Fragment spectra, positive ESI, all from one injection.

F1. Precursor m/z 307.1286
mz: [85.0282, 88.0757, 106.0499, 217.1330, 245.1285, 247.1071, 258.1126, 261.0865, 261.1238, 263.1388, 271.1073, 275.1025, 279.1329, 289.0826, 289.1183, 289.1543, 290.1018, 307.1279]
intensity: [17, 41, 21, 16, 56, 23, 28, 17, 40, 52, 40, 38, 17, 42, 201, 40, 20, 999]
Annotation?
The ion is C15H19N2O5+. Elutes at 431 s.
Annotated peaks: 85.0282 C4H5O2+; 88.0757 C4H10NO+; 106.0499 C3H8NO3+; 217.1330 C13H17N2O+ loss of C2H2O4; 245.1285 C14H17N2O2+ loss of CH2O3; 247.1071 C13H15N2O3+ loss of C2H4O2; 261.0865 C13H13N2O4+ loss of C2H6O; 261.1238 C14H17N2O3+ loss of CH2O2; 263.1388 C14H19N2O3+ loss of CO2; 271.1073 C15H15N2O3+ loss of 2 H2O; 275.1025 C14H15N2O4+ loss of CH4O; 289.1183 C15H17N2O4+ loss of H2O; 290.1018 C15H16NO5+ loss of NH3; 307.1279 precursor

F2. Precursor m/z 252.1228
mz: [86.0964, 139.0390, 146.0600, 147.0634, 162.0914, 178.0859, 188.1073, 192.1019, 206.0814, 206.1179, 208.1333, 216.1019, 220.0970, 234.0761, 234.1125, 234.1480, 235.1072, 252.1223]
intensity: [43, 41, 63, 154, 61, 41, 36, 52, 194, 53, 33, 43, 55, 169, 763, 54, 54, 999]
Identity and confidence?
The ion is C13H18NO4+. Elutes at 431 s.
Annotated peaks: 86.0964 C5H12N+; 139.0390 C7H7O3+; 146.0600 C9H8NO+; 162.0914 C10H12NO+ loss of C3H6O3; 178.0859 C10H12NO2+ loss of C3H6O2; 188.1073 C12H14NO+ loss of CH2O2 + H2O; 192.1019 C11H14NO2+ loss of C2H4O2; 206.0814 C11H12NO3+ loss of C2H6O; 206.1179 C12H16NO2+ loss of CH2O2; 208.1333 C12H18NO2+ loss of CO2; 216.1019 C13H14NO2+ loss of 2 H2O; 220.0970 C12H14NO3+ loss of CH4O; 234.1125 C13H16NO3+ loss of H2O; 252.1223 precursor

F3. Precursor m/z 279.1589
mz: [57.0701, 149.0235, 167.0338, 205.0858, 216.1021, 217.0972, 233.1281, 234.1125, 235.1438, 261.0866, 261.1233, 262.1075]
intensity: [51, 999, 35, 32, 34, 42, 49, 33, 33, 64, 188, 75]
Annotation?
Likely formula C16H22O4 ([M+H]+, ion C16H23O4+). Elutes at 432 s.
Chance of each structure for C16H22O4 [M+H]+: Dibutyl phthalate, CCCCOC(=O)c1ccccc1C(=O)OCCCC: 0.32; Octyl hydrogen phthalate, CCCCCCCCOC(=O)c1ccccc1C(=O)O: 0.08; Diisobutyl phthalate, CC(C)COC(=O)c1ccccc1C(=O)OCC(C)C: 0.05; Butyl isobutyl phthalate, CCCCOC(=O)c1ccccc1C(=O)OCC(C)C: 0.04; something else: 0.51
Annotated peaks: 57.0701 C4H9+; 149.0235 C8H5O3+

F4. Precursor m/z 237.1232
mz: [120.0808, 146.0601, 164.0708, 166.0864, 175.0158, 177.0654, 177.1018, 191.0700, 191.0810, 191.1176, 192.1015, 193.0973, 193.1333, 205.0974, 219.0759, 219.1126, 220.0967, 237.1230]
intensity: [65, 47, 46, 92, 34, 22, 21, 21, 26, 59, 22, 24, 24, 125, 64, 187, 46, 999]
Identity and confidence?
The ion is C12H17N2O3+. Elutes at 433 s.
Annotated peaks: 120.0808 C8H10N+; 146.0601 C9H8NO+ loss of C3H9NO2; 164.0708 C9H10NO2+ loss of C3H7NO; 166.0864 C9H12NO2+ loss of C3H5NO; 177.0654 C9H9N2O2+ loss of C3H8O; 177.1018 C10H13N2O+ loss of C2H4O2; 191.0700 C11H11O3+ loss of CH6N2; 191.0810 C10H11N2O2+ loss of C2H6O; 191.1176 C11H15N2O+ loss of CH2O2; 192.1015 C11H14NO2+ loss of CH3NO; 193.0973 C10H13N2O2+ loss of C2H4O; 193.1333 C11H17N2O+ loss of CO2; 205.0974 C11H13N2O2+ loss of CH4O; 219.1126 C12H15N2O2+ loss of H2O; 220.0967 C12H14NO3+ loss of NH3; 237.1230 precursor

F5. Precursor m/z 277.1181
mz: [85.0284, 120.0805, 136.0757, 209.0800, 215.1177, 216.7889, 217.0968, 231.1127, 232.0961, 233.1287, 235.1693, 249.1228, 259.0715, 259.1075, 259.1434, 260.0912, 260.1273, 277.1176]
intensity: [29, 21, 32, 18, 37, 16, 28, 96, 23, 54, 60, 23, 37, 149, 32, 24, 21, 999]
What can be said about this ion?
The ion is C14H17N2O4+. Elutes at 433 s.
Annotated peaks: 85.0284 C4H5O2+; 120.0805 C8H10N+; 136.0757 C8H10NO+; 209.0800 C11H13O4+ loss of C3H4N2; 215.1177 C13H15N2O+ loss of CH2O3; 217.0968 C12H13N2O2+ loss of C2H4O2; 231.1127 C13H15N2O2+ loss of CH2O2; 232.0961 C13H14NO3+ loss of CH3NO; 233.1287 C13H17N2O2+ loss of CO2; 249.1228 C13H17N2O3+ loss of CO; 259.1075 C14H15N2O3+ loss of H2O; 260.0912 C14H14NO4+ loss of NH3; 277.1176 precursor

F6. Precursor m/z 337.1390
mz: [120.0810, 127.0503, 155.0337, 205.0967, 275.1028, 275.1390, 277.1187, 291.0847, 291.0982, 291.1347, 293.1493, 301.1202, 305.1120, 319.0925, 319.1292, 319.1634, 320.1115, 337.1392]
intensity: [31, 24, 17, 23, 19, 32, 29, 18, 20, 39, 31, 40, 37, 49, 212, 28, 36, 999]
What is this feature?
Best ion formula, uncertain: C16H21N2O6+. Elutes at 434 s.
Annotated peaks: 120.0810 C8H10N+; 127.0503 C5H7N2O2+; 155.0337 C7H7O4+; 205.0967 C11H13N2O2+; 275.1028 C14H15N2O4+ loss of C2H6O2; 275.1390 C15H19N2O3+ loss of CH2O3; 277.1187 C14H17N2O4+ loss of C2H4O2; 291.0982 C14H15N2O5+ loss of C2H6O; 291.1347 C15H19N2O4+ loss of CH2O2; 293.1493 C15H21N2O4+ loss of CO2; 319.1292 C16H19N2O5+ loss of H2O; 337.1392 precursor

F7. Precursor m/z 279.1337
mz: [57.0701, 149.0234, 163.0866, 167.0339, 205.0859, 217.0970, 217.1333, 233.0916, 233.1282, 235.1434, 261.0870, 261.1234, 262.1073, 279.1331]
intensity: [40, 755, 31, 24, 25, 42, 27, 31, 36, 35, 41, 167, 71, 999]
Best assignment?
The ion is C14H19N2O4+. Elutes at 434 s.
Annotated peaks: 57.0701 C4H9+; 149.0234 C8H5O3+; 163.0866 C9H11N2O+; 217.0970 C12H13N2O2+ loss of C2H6O2; 233.0916 C12H13N2O3+ loss of C2H6O; 233.1282 C13H17N2O2+ loss of CH2O2; 235.1434 C13H19N2O2+ loss of CO2; 261.1234 C14H17N2O3+ loss of H2O; 262.1073 C14H16NO4+ loss of NH3; 279.1331 precursor

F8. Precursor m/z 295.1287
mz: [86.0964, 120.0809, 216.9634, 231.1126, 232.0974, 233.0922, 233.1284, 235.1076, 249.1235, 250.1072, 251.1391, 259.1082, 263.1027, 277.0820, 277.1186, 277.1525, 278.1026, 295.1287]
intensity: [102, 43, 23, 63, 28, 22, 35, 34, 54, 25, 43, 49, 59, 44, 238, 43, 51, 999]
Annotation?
The ion is C14H19N2O5+. Elutes at 435 s.
Annotated peaks: 86.0964 C5H12N+; 120.0809 C8H10N+; 231.1126 C13H15N2O2+ loss of CH2O2 + H2O; 232.0974 C13H14NO3+ loss of CH5NO2; 233.0922 C12H13N2O3+ loss of C2H6O2; 233.1284 C13H17N2O2+ loss of CH2O3; 235.1076 C12H15N2O3+ loss of C2H4O2; 249.1235 C13H17N2O3+ loss of CH2O2; 250.1072 C13H16NO4+ loss of CH3NO; 251.1391 C13H19N2O3+ loss of CO2; 259.1082 C14H15N2O3+ loss of 2 H2O; 263.1027 C13H15N2O4+ loss of CH4O; 277.1186 C14H17N2O4+ loss of H2O; 278.1026 C14H16NO5+ loss of NH3; 295.1287 precursor

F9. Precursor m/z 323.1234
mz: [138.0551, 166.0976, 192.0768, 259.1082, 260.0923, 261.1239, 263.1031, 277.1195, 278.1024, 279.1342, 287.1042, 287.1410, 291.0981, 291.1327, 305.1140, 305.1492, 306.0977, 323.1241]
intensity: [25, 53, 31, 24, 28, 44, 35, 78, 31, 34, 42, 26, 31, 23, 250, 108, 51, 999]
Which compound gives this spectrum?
The ion is C15H19N2O6+. Elutes at 435 s.
Annotated peaks: 138.0551 C7H8NO2+; 259.1082 C14H15N2O3+ loss of CH2O2 + H2O; 260.0923 C14H14NO4+ loss of CH5NO2; 261.1239 C14H17N2O3+ loss of CH2O3; 263.1031 C13H15N2O4+ loss of C2H4O2; 278.1024 C14H16NO5+ loss of CH3NO; 279.1342 C14H19N2O4+ loss of CO2; 291.0981 C14H15N2O5+ loss of CH4O; 305.1140 C15H17N2O5+ loss of H2O; 306.0977 C15H16NO6+ loss of NH3; 323.1241 precursor

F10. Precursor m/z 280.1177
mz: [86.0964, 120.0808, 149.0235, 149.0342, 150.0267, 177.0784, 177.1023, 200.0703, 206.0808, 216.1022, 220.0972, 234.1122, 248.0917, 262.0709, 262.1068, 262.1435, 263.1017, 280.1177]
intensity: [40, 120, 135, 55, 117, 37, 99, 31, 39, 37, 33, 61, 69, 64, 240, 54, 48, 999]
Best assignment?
The ion is C14H18NO5+. Elutes at 435 s.
Annotated peaks: 86.0964 C5H12N+; 120.0808 C8H10N+; 149.0235 C8H5O3+; 177.0784 C10H11NO2+•; 200.0703 C12H10NO2+ loss of C2H8O3; 206.0808 C11H12NO3+ loss of C3H6O2; 216.1022 C13H14NO2+ loss of CH2O2 + H2O; 220.0972 C12H14NO3+ loss of C2H4O2; 234.1122 C13H16NO3+ loss of CH2O2; 248.0917 C13H14NO4+ loss of CH4O; 262.1068 C14H16NO4+ loss of H2O; 280.1177 precursor

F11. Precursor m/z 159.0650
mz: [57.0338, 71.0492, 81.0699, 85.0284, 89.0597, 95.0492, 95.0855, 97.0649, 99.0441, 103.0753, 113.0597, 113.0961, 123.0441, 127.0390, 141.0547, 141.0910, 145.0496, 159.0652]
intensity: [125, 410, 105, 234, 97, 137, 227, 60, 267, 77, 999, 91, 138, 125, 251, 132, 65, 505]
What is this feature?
Likely formula C7H10O4 ([M+H]+, ion C7H11O4+). Elutes at 436 s.
Annotated peaks: 57.0338 C3H5O+; 71.0492 C4H7O+ loss of C3H4O3; 81.0699 C6H9+ loss of CH2O4; 85.0284 C4H5O2+ loss of C3H6O2; 89.0597 C4H9O2+ loss of C3H2O2; 95.0492 C6H7O+ loss of CH2O2 + H2O; 97.0649 C6H9O+ loss of CH2O3; 99.0441 C5H7O2+ loss of C2H4O2; 103.0753 C5H11O2+ loss of C2O2; 113.0597 C6H9O2+ loss of CH2O2; 123.0441 C7H7O2+ loss of 2 H2O; 127.0390 C6H7O3+ loss of CH4O; 141.0547 C7H9O3+ loss of H2O; 145.0496 C6H9O4+ loss of CH2; 159.0652 precursor

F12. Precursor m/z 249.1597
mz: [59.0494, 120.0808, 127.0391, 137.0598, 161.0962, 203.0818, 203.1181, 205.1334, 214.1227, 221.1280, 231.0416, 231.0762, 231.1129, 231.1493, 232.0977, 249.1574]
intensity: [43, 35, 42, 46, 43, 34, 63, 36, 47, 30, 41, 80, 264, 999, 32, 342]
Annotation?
The ion is C14H21N2O2+. Elutes at 438 s.
Annotated peaks: 59.0494 C3H7O+; 137.0598 C8H9O2+; 161.0962 C11H13O+ loss of C3H8N2O; 203.1181 C12H15N2O+ loss of C2H6O; 214.1227 C14H16NO+ loss of H2O + NH3; 231.1493 C14H19N2O+ loss of H2O; 249.1574 precursor

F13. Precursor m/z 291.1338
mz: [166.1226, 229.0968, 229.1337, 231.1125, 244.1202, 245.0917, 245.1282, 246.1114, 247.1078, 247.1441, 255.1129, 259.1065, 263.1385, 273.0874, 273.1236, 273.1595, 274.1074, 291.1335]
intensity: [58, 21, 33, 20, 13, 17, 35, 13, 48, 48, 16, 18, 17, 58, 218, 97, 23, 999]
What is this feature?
The ion is C15H19N2O4+. Elutes at 439 s.
Annotated peaks: 166.1226 C10H16NO+; 229.0968 C13H13N2O2+ loss of C2H6O2; 229.1337 C14H17N2O+ loss of CH2O3; 231.1125 C13H15N2O2+ loss of C2H4O2; 245.0917 C13H13N2O3+ loss of C2H6O; 245.1282 C14H17N2O2+ loss of CH2O2; 247.1078 C13H15N2O3+ loss of C2H4O; 247.1441 C14H19N2O2+ loss of CO2; 255.1129 C15H15N2O2+ loss of 2 H2O; 263.1385 C14H19N2O3+ loss of CO; 273.1236 C15H17N2O3+ loss of H2O; 274.1074 C15H16NO4+ loss of NH3; 291.1335 precursor

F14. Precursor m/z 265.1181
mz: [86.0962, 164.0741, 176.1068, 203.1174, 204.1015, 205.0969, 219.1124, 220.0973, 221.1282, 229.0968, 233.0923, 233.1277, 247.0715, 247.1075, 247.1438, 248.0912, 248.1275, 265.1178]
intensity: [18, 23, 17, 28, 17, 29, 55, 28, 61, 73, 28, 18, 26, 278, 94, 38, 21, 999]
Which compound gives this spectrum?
The ion is C13H17N2O4+. Elutes at 440 s.
Annotated peaks: 86.0962 C5H12N+; 176.1068 C11H14NO+ loss of C2H3NO3; 203.1174 C12H15N2O+ loss of CH2O3; 204.1015 C12H14NO2+ loss of CH3NO2; 205.0969 C11H13N2O2+ loss of C2H4O2; 219.1124 C12H15N2O2+ loss of CH2O2; 220.0973 C12H14NO3+ loss of CH3NO; 221.1282 C12H17N2O2+ loss of CO2; 229.0968 C13H13N2O2+ loss of 2 H2O; 233.0923 C12H13N2O3+ loss of CH4O; 247.1075 C13H15N2O3+ loss of H2O; 248.0912 C13H14NO4+ loss of NH3; 265.1178 precursor

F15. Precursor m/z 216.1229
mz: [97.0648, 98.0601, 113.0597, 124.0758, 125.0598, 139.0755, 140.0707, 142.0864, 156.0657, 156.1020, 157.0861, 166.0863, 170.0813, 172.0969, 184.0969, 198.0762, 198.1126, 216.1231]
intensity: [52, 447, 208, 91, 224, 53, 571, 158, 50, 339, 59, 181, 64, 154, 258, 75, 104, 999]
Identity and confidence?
The ion is C10H18NO4+. Elutes at 441 s.
Annotated peaks: 97.0648 C6H9O+; 98.0601 C5H8NO+; 113.0597 C6H9O2+; 124.0758 C7H10NO+ loss of C3H8O3; 125.0598 C7H9O2+ loss of C3H9NO2; 139.0755 C8H11O2+ loss of C2H7NO2; 140.0707 C7H10NO2+ loss of C3H8O2; 142.0864 C7H12NO2+ loss of C3H6O2; 156.0657 C7H10NO3+ loss of C3H8O; 156.1020 C8H14NO2+ loss of C2H4O2; 157.0861 C8H13O3+ loss of C2H5NO; 166.0863 C9H12NO2+ loss of CH6O2; 170.0813 C8H12NO3+ loss of C2H6O; 172.0969 C8H14NO3+ loss of C2H4O; 184.0969 C9H14NO3+ loss of CH4O; 198.1126 C10H16NO3+ loss of H2O; 216.1231 precursor

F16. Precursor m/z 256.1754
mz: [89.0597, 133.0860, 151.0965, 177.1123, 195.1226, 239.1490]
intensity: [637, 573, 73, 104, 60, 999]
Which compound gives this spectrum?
[M+NH4]+ of C10H22O6: pentaethylene glycol, OCCOCCOCCOCCOCCO. Elutes at 443 s.
Chance of each structure for C10H22O6 [M+NH4]+: pentaethylene glycol, OCCOCCOCCOCCOCCO: 0.91; something else: 0.09
Annotated peaks: 89.0597 C4H9O2+; 133.0860 C6H13O3+; 151.0965 C6H15O4+; 177.1123 C8H17O4+ loss of C2H9NO2; 195.1226 C8H19O5+ loss of C2H7NO; 239.1490 C10H23O6+ loss of NH3

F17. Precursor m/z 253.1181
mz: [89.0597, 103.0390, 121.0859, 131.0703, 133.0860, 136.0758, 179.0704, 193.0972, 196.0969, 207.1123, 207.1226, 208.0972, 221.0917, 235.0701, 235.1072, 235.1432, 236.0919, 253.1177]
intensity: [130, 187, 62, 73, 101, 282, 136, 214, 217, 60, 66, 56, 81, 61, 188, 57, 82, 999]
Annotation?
Likely formula C12H16N2O4 ([M+H]+, ion C12H17N2O4+). Class: Carboxylic acids and derivatives. Elutes at 444 s.
Chance of each structure for C12H16N2O4 [M+H]+: COC(=O)C(Cc1ccc(O)cc1)NC(=O)CN: 0.17; something else: 0.83
Annotated peaks: 89.0597 C4H9O2+; 103.0390 C4H7O3+; 121.0859 C5H13O3+; 131.0703 C6H11O3+; 133.0860 C6H13O3+; 136.0758 C8H10NO+; 179.0704 C10H11O3+ loss of C2H6N2O; 193.0972 C10H13N2O2+ loss of C2H4O2; 196.0969 C10H14NO3+ loss of C2H3NO; 207.1123 C11H15N2O2+ loss of CH2O2; 208.0972 C11H14NO3+ loss of CH3NO; 221.0917 C11H13N2O3+ loss of CH4O; 235.1072 C12H15N2O3+ loss of H2O; 236.0919 C12H14NO4+ loss of NH3; 253.1177 precursor

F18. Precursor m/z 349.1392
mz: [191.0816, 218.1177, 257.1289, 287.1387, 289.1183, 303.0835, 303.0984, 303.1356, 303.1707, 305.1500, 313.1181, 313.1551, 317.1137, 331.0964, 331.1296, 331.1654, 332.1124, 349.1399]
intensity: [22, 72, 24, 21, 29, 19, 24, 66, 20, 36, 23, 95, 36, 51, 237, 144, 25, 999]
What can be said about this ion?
The ion is C17H21N2O6+. Elutes at 447 s.
Annotated peaks: 191.0816 C10H11N2O2+; 218.1177 C13H16NO2+; 257.1289 C15H17N2O2+ loss of C2H4O4; 287.1387 C16H19N2O3+ loss of CH2O3; 289.1183 C15H17N2O4+ loss of C2H4O2; 303.0984 C15H15N2O5+ loss of C2H6O; 305.1500 C16H21N2O4+ loss of CO2; 313.1181 C17H17N2O4+ loss of 2 H2O; 317.1137 C16H17N2O5+ loss of CH4O; 331.1296 C17H19N2O5+ loss of H2O; 332.1124 C17H18NO6+ loss of NH3; 349.1399 precursor

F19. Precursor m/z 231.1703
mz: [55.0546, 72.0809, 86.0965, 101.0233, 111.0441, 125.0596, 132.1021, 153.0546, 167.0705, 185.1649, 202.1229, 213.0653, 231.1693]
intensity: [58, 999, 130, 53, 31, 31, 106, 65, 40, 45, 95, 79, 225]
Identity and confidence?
Likely formula C11H22N2O3 ([M+H]+, ion C11H23N2O3+). Elutes at 447 s.
Chance of each structure for C11H22N2O3 [M+H]+: Valylleucine, CC(C)CC(NC(=O)C(N)C(C)C)C(=O)O: 0.08; ValylIsoleucine, CCC(C)C(NC(=O)C(N)C(C)C)C(=O)O: 0.05; something else: 0.87
Annotated peaks: 55.0546 C4H7+; 72.0809 C4H10N+; 86.0965 C5H12N+; 101.0233 C4H5O3+; 132.1021 C6H14NO2+ loss of C5H9NO; 185.1649 C10H21N2O+ loss of CH2O2; 231.1693 precursor

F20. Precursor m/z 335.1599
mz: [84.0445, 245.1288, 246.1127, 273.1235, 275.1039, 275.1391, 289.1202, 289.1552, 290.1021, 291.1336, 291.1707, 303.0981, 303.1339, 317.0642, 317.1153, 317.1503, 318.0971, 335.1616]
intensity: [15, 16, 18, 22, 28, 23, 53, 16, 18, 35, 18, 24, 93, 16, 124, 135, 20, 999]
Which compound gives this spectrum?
The ion is C17H23N2O5+. Elutes at 448 s.
Annotated peaks: 84.0445 C4H6NO+; 245.1288 C14H17N2O2+ loss of C3H6O3; 246.1127 C14H16NO3+ loss of C3H7NO2; 273.1235 C15H17N2O3+ loss of C2H6O2; 275.1391 C15H19N2O3+ loss of C2H4O2; 289.1552 C16H21N2O3+ loss of CH2O2; 290.1021 C15H16NO5+ loss of C2H7N; 291.1336 C15H19N2O4+ loss of C2H4O; 291.1707 C16H23N2O3+ loss of CO2; 303.1339 C16H19N2O4+ loss of CH4O; 317.1503 C17H21N2O4+ loss of H2O; 335.1616 precursor

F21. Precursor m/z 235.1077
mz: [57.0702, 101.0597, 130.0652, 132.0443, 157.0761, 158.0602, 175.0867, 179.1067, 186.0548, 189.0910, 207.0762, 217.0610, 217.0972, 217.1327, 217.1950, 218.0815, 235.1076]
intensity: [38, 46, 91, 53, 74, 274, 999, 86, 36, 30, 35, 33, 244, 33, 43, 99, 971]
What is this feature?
Likely formula C12H14N2O3 ([M+H]+, ion C12H15N2O3+). Elutes at 448 s.
Chance of each structure for C12H14N2O3 [M+H]+: COC(=O)C(N)CC1C(=O)Nc2ccccc21 (in silico): 0.15; COC(=O)CC1c2ccccc2NC(=O)C1N: 0.05; COC(=O)C1CC2c3ccccc3NOC2N1: 0.05; COC(=O)C1CC2(O)c3ccccc3NC2N1: 0.05; something else: 0.70
Annotated peaks: 101.0597 C5H9O2+; 130.0652 C9H8N+; 132.0443 C8H6NO+; 157.0761 C10H9N2+ loss of C2H6O3; 158.0602 C10H8NO+ loss of C2H7NO2; 175.0867 C10H11N2O+ loss of C2H4O2; 179.1067 C11H15O2+ loss of CN2O; 217.0972 C12H13N2O2+ loss of H2O; 218.0815 C12H12NO3+ loss of NH3; 235.1076 precursor

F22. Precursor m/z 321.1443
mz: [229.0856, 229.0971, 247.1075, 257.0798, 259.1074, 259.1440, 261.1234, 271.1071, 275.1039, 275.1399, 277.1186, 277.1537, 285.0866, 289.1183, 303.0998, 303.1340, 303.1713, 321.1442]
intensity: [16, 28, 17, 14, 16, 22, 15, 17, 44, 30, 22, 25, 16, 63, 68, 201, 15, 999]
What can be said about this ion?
The ion is C16H21N2O5+. Elutes at 450 s.
Annotated peaks: 229.0856 C14H13O3+ loss of C2H8N2O2; 229.0971 C13H13N2O2+ loss of C3H8O3; 247.1075 C13H15N2O3+ loss of C3H6O2; 259.1074 C14H15N2O3+ loss of C2H6O2; 259.1440 C15H19N2O2+ loss of CH2O3; 261.1234 C14H17N2O3+ loss of C2H4O2; 271.1071 C15H15N2O3+ loss of CH6O2; 275.1399 C15H19N2O3+ loss of CH2O2; 277.1186 C14H17N2O4+ loss of C2H4O; 289.1183 C15H17N2O4+ loss of CH4O; 303.1340 C16H19N2O4+ loss of H2O; 321.1442 precursor

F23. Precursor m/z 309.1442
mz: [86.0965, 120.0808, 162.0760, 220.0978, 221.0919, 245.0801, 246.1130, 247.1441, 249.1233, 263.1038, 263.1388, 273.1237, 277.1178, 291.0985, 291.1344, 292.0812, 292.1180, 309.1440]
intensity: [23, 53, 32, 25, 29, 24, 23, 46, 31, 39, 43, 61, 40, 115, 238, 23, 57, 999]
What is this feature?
The ion is C15H21N2O5+. Elutes at 452 s.
Annotated peaks: 86.0965 C5H12N+; 120.0808 C8H10N+; 162.0760 C6H12NO4+; 220.0978 C12H14NO3+ loss of C3H7NO2; 221.0919 C11H13N2O3+ loss of C4H8O2; 245.0801 C14H13O4+ loss of CH8N2O; 246.1130 C14H16NO3+ loss of CH5NO2; 247.1441 C14H19N2O2+ loss of CH2O3; 249.1233 C13H17N2O3+ loss of C2H4O2; 263.1388 C14H19N2O3+ loss of CH2O2; 273.1237 C15H17N2O3+ loss of 2 H2O; 277.1178 C14H17N2O4+ loss of CH4O; 291.1344 C15H19N2O4+ loss of H2O; 292.1180 C15H18NO5+ loss of NH3; 309.1440 precursor

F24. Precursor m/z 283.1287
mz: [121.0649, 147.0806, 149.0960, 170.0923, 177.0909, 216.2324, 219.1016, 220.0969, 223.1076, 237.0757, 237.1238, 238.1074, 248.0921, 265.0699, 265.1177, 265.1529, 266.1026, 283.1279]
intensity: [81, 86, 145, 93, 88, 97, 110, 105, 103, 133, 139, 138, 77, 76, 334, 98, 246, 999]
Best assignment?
Likely formula C13H18N2O5 ([M+H]+, ion C13H19N2O5+). Elutes at 453 s.
Annotated peaks: 121.0649 C8H9O+; 147.0806 C10H11O+; 149.0960 C10H13O+; 177.0909 C11H13O2+; 220.0969 C12H14NO3+ loss of CH5NO2; 223.1076 C11H15N2O3+ loss of C2H4O2; 237.0757 C12H13O5+ loss of CH6N2; 237.1238 C12H17N2O3+ loss of CH2O2; 238.1074 C12H16NO4+ loss of CH3NO; 248.0921 C13H14NO4+ loss of H2O + NH3; 265.1177 C13H17N2O4+ loss of H2O; 266.1026 C13H16NO5+ loss of NH3; 283.1279 precursor

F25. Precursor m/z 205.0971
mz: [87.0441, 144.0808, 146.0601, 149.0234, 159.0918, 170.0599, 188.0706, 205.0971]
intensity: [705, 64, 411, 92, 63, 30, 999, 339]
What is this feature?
[M+H]+ of C11H12N2O2. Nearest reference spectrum Tryptophan, NC(Cc1c[nH]c2ccccc12)C(=O)O; the fit is partial, so an isomer is as likely. The spectrum does not separate it from O=C(O)CNCc1c[nH]c2ccccc12. Elutes at 455 s.
Annotated peaks: 144.0808 C10H10N+ loss of CH3NO2; 146.0601 C9H8NO+ loss of C2H5NO; 159.0918 C10H11N2+ loss of CH2O2; 170.0599 C11H8NO+ loss of H2O + NH3; 188.0706 C11H10NO2+ loss of NH3; 205.0971 precursor

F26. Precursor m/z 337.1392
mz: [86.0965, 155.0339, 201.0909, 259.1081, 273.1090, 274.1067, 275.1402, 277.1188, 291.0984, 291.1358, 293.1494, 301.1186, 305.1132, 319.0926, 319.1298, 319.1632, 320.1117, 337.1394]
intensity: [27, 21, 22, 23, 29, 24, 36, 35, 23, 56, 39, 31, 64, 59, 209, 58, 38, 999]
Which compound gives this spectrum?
Best ion formula, uncertain: C16H21N2O6+. Elutes at 456 s.
Annotated peaks: 86.0965 C5H12N+; 155.0339 C7H7O4+; 201.0909 C13H13O2+; 259.1081 C14H15N2O3+ loss of C2H6O3; 273.1090 C11H17N2O6+ loss of C5H4; 274.1067 C15H16NO4+ loss of CH5NO2; 277.1188 C14H17N2O4+ loss of C2H4O2; 291.0984 C14H15N2O5+ loss of C2H6O; 293.1494 C15H21N2O4+ loss of CO2; 301.1186 C16H17N2O4+ loss of 2 H2O; 305.1132 C15H17N2O5+ loss of CH4O; 319.1298 C16H19N2O5+ loss of H2O; 337.1394 precursor

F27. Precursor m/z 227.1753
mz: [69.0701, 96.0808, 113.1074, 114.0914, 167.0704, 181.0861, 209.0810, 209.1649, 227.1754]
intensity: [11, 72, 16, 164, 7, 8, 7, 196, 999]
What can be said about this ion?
The ion is C12H23N2O2+. Elutes at 456 s.
Annotated peaks: 69.0701 C5H9+; 96.0808 C6H10N+; 113.1074 C6H13N2+; 114.0914 C6H12NO+; 209.1649 C12H21N2O+ loss of H2O; 227.1754 precursor

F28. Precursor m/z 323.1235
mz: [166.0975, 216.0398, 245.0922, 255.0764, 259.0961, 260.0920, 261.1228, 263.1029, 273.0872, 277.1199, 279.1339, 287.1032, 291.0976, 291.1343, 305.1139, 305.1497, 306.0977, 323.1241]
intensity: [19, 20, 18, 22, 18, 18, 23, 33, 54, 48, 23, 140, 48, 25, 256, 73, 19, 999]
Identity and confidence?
The ion is C15H19N2O6+. Elutes at 457 s.
Annotated peaks: 245.0922 C13H13N2O3+ loss of C2H6O3; 255.0764 C14H11N2O3+ loss of CH8O3; 260.0920 C14H14NO4+ loss of CH5NO2; 261.1228 C14H17N2O3+ loss of CH2O3; 263.1029 C13H15N2O4+ loss of C2H4O2; 273.0872 C14H13N2O4+ loss of CH6O2; 279.1339 C14H19N2O4+ loss of CO2; 287.1032 C15H15N2O4+ loss of 2 H2O; 291.0976 C14H15N2O5+ loss of CH4O; 305.1139 C15H17N2O5+ loss of H2O; 306.0977 C15H16NO6+ loss of NH3; 323.1241 precursor

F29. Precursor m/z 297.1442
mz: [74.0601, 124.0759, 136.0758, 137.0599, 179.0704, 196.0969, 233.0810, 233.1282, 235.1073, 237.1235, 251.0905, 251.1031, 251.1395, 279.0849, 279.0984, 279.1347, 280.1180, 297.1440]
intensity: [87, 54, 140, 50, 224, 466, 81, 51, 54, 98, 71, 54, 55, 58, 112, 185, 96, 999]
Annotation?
Likely formula C14H20N2O5 ([M+H]+, ion C14H21N2O5+). Elutes at 457 s.
Annotated peaks: 74.0601 C3H8NO+; 124.0759 C7H10NO+; 136.0758 C8H10NO+; 137.0599 C8H9O2+; 179.0704 C10H11O3+; 196.0969 C10H14NO3+; 233.0810 C13H13O4+ loss of CH8N2O; 233.1282 C13H17N2O2+ loss of CH2O2 + H2O; 235.1073 C12H15N2O3+ loss of C2H6O2; 237.1235 C12H17N2O3+ loss of C2H4O2; 251.0905 C13H15O5+ loss of CH6N2; 251.1031 C12H15N2O4+ loss of C2H6O; 251.1395 C13H19N2O3+ loss of CH2O2; 279.1347 C14H19N2O4+ loss of H2O; 280.1180 C14H18NO5+ loss of NH3; 297.1440 precursor

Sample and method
Source given for the study: environmental samples
Method: laboratory 24
Extract: PPL solid-phase extraction
Material: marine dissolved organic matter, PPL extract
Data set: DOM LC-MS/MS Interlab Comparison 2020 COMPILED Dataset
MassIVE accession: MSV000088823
